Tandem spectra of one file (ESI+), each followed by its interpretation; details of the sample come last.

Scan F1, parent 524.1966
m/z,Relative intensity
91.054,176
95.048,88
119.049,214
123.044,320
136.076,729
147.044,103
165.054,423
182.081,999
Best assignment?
Formula only (level 4): ion C21H34NO14+; adduct uncertain.
Peaks: 91.054 C7H7+ | 95.048 C6H7O+ | 119.049 C8H7O+ | 123.044 C7H7O2+ | 147.044 C9H7O2+ | 165.054 C9H9O3+ | 182.081 C9H12NO3+

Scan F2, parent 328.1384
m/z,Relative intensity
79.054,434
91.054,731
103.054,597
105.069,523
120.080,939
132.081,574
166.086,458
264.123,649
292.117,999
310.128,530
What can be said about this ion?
Composition C15H22NO7+; not identified further. Estimated probability 1.00.
Peaks: 79.054 C6H7+ | 91.054 C7H7+ | 103.054 C8H7+ | 105.069 C8H9+ | 120.080 C8H10N+ | 132.081 C9H10N+ | 166.086 C9H12NO2+ | 264.123 C14H18NO4+ (CH2O2 + H2O lost) | 292.117 C15H18NO5+ (2 H2O lost) | 310.128 C15H20NO6+ (H2O lost)
Possible structures for C15H21NO7 [M+H]+ (probability): O=CC(NC(Cc1ccccc1)C(=O)O)C(O)C(O)C(O)CO: 16% | NC(Cc1ccccc1)C(=O)OCC(=O)C(O)C(O)C(O)CO: 4% | not listed: 80%

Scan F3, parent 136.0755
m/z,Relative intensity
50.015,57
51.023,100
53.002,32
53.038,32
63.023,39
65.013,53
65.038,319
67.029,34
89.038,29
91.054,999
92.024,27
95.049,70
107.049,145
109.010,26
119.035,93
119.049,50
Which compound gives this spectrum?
Composition C8H10NO+; not identified further. May be an in-source fragment. Estimated probability 1.00.
Peaks: 51.023 C4H3+ (C4H7NO lost) | 65.038 C5H5+ (C3H5NO lost) | 91.054 C7H7+ (CH3NO lost) | 95.049 C6H7O+ (C2H3N lost) | 107.049 C7H7O+ (CH3N lost) | 119.049 C8H7O+ (NH3 lost)

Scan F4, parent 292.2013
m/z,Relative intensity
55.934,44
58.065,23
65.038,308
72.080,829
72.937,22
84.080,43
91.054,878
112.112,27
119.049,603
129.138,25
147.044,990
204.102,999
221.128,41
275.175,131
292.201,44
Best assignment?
C16H26N3O2+; most likely C16H25N3O2 as [M+H]+. No structure assigned. Estimated probability 0.96.
Peaks: 65.038 C5H5+ | 72.080 C4H10N+ | 84.080 C5H10N+ | 91.054 C7H7+ | 119.049 C8H7O+ | 147.044 C9H7O2+ | 204.102 C12H14NO2+ (C4H12N2 lost) | 221.128 C12H17N2O2+ (C4H9N lost) | 275.175 C16H23N2O2+ (NH3 lost) | 292.201 C16H26N3O2+ (precursor)
Possible structures for C16H25N3O2 [M+H]+ (probability): NCCCCNCCCNC(=O)C=Cc1ccc(O)cc1 (in silico): 19% | p-Coumaroyl spermidine, NCCCNCCCCNC(=O)C=Cc1ccc(O)cc1: 13% | not listed: 68%

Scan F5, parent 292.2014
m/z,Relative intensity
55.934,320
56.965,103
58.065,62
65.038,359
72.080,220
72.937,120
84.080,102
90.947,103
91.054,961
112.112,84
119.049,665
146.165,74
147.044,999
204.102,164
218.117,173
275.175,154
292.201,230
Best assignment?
C16H26N3O2+; most likely C16H25N3O2 as [M+H]+. No structure assigned. Estimated probability 0.99.
Peaks: 58.065 C3H8N+ | 65.038 C5H5+ | 72.080 C4H10N+ | 84.080 C5H10N+ | 91.054 C7H7+ | 112.112 C7H14N+ | 119.049 C8H7O+ | 146.165 C7H20N3+ | 147.044 C9H7O2+ | 204.102 C12H14NO2+ (C4H12N2 lost) | 218.117 C13H16NO2+ (C3H10N2 lost) | 275.175 C16H23N2O2+ (NH3 lost) | 292.201 C16H26N3O2+ (precursor)
Possible structures for C16H25N3O2 [M+H]+ (probability): p-Coumaroyl spermidine, NCCCNCCCCNC(=O)C=Cc1ccc(O)cc1: 46% | NCCCCNCCCNC(=O)C=Cc1ccc(O)cc1 (in silico): 3% | not listed: 51%

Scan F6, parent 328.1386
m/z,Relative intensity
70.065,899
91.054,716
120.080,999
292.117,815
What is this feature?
Composition C15H22NO7+; not identified further. Estimated probability 0.93.
Peaks: 70.065 C4H8N+ | 91.054 C7H7+ | 120.080 C8H10N+ | 292.117 C15H18NO5+ (2 H2O lost)

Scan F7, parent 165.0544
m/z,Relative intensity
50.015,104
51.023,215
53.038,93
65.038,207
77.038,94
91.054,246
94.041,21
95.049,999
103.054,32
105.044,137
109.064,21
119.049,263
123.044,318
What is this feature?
Composition C9H9O3+; not identified further. Estimated probability 1.00.
Peaks: 50.015 C4H2+• | 51.023 C4H3+ | 53.038 C4H5+ | 65.038 C5H5+ | 77.038 C6H5+ (C3H4O3 lost) | 91.054 C7H7+ (C2H2O3 lost) | 95.049 C6H7O+ (C3H2O2 lost) | 119.049 C8H7O+ (CH2O2 lost) | 123.044 C7H7O2+ (C2H2O lost)

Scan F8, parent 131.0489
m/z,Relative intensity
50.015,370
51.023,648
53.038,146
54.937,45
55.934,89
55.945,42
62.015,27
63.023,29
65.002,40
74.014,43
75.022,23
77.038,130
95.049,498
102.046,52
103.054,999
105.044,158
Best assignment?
Composition C9H7O+; not identified further. Estimated probability 1.00.
Peaks: 50.015 C4H2+• | 51.023 C4H3+ (C5H4O lost) | 65.002 C4HO+ (C5H6 lost) | 77.038 C6H5+ (C3H2O lost) | 103.054 C8H7+ (CO lost)

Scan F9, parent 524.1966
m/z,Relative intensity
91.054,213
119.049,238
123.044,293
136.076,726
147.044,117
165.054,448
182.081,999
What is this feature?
Level 4: C21H34NO14+.
Peaks: 91.054 C7H7+ | 119.049 C8H7O+ | 123.044 C7H7O2+ | 147.044 C9H7O2+ | 165.054 C9H9O3+ | 182.081 C9H12NO3+

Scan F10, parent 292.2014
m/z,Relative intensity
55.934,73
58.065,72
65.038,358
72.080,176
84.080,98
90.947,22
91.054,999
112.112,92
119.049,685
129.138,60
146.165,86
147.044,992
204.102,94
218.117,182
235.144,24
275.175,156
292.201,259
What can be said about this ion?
C16H26N3O2+; most likely C16H25N3O2 as [M+H]+. No structure assigned. Estimated probability 0.99.
Peaks: 58.065 C3H8N+ | 65.038 C5H5+ | 72.080 C4H10N+ | 84.080 C5H10N+ | 91.054 C7H7+ | 112.112 C7H14N+ | 119.049 C8H7O+ | 129.138 C7H17N2+ | 146.165 C7H20N3+ | 147.044 C9H7O2+ | 204.102 C12H14NO2+ (C4H12N2 lost) | 218.117 C13H16NO2+ (C3H10N2 lost) | 275.175 C16H23N2O2+ (NH3 lost) | 292.201 C16H26N3O2+ (precursor)
Possible structures for C16H25N3O2 [M+H]+ (probability): p-Coumaroyl spermidine, NCCCNCCCCNC(=O)C=Cc1ccc(O)cc1: 46% | NCCCCNCCCNC(=O)C=Cc1ccc(O)cc1 (in silico): 3% | not listed: 51%

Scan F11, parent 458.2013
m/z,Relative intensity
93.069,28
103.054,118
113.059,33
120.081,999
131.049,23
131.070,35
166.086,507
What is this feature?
Best ion formula, uncertain: C21H32NO10+. Estimated probability 0.87.
Peaks: 103.054 C8H7+ | 120.081 C8H10N+ | 166.086 C9H12NO2+

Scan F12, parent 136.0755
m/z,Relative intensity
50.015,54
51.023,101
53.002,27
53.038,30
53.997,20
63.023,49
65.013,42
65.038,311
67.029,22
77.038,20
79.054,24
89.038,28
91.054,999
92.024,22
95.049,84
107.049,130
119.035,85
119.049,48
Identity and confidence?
Composition C8H10NO+; not identified further. May be an in-source fragment. Estimated probability 1.00. Possibly an in-source product of F9.
Peaks: 51.023 C4H3+ (C4H7NO lost) | 63.023 C5H3+ (C3H7NO lost) | 65.038 C5H5+ (C3H5NO lost) | 91.054 C7H7+ (CH3NO lost) | 95.049 C6H7O+ (C2H3N lost) | 107.049 C7H7O+ (CH3N lost) | 119.049 C8H7O+ (NH3 lost)

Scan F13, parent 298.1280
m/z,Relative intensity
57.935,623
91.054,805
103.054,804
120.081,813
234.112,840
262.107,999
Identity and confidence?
Composition C14H20NO6+; not identified further. Estimated probability 0.94.
Peaks: 91.054 C7H7+ | 103.054 C8H7+ | 120.081 C8H10N+ | 234.112 C13H16NO3+ (CH2O2 + H2O lost) | 262.107 C14H16NO4+ (2 H2O lost)

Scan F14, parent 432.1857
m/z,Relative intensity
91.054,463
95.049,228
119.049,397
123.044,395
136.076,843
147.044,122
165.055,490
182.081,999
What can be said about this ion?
Level 4: C19H30NO10+.
Peaks: 91.054 C7H7+ | 95.049 C6H7O+ | 119.049 C8H7O+ | 123.044 C7H7O2+ | 147.044 C9H7O2+ | 165.055 C9H9O3+ | 182.081 C9H12NO3+

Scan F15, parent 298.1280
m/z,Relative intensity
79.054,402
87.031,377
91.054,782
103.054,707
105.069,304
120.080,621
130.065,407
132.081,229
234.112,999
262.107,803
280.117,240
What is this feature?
Composition C14H20NO6+; not identified further. Estimated probability 0.94.
Peaks: 79.054 C6H7+ | 91.054 C7H7+ | 103.054 C8H7+ | 105.069 C8H9+ | 120.080 C8H10N+ | 130.065 C9H8N+ | 132.081 C9H10N+ | 234.112 C13H16NO3+ (CH2O2 + H2O lost) | 262.107 C14H16NO4+ (2 H2O lost) | 280.117 C14H18NO5+ (H2O lost)

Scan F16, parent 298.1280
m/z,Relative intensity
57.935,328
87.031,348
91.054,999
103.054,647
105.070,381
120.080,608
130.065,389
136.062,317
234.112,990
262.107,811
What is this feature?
Composition C14H20NO6+; not identified further. Estimated probability 0.94.
Peaks: 91.054 C7H7+ | 103.054 C8H7+ | 105.070 C8H9+ | 120.080 C8H10N+ | 130.065 C9H8N+ | 234.112 C13H16NO3+ (CH2O2 + H2O lost) | 262.107 C14H16NO4+ (2 H2O lost)

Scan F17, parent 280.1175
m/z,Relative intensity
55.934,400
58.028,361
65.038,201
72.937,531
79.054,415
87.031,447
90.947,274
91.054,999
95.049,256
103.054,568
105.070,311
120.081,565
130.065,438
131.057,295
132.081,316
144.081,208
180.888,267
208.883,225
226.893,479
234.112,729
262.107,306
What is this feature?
Best ion formula, uncertain: C14H18NO5+. Estimated probability 0.53. Co-elutes with F15, which gives this ion as a fragment: possibly formed in the source.
Peaks: 58.028 C2H4NO+ | 65.038 C5H5+ | 79.054 C6H7+ | 91.054 C7H7+ | 95.049 C6H7O+ | 103.054 C8H7+ | 105.070 C8H9+ | 120.081 C8H10N+ | 130.065 C9H8N+ | 132.081 C9H10N+ | 144.081 C10H10N+ | 234.112 C13H16NO3+ (CH2O2 lost) | 262.107 C14H16NO4+ (H2O lost)

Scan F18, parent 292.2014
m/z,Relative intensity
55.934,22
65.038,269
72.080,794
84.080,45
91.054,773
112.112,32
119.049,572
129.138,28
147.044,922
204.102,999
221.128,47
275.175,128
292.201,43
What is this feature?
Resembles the [M+H]+ spectrum of a known compound (NCCCCNCCCNC(=O)C=Cc1ccccc1, m/z 276.2070); the precursor differs by +O. Likely C16H25N3O2, observed as [M+H]+. Treat the relationship as a lead only.
Peaks: 72.080 C4H10N+ | 112.112 C7H14N+ | 119.049 C8H7O+ | 147.044 C9H7O2+ | 204.102 C12H14NO2+ (C4H12N2 lost) | 221.128 C12H17N2O2+ (C4H9N lost) | 275.175 C16H23N2O2+ (NH3 lost) | 292.201 C16H26N3O2+ (precursor)
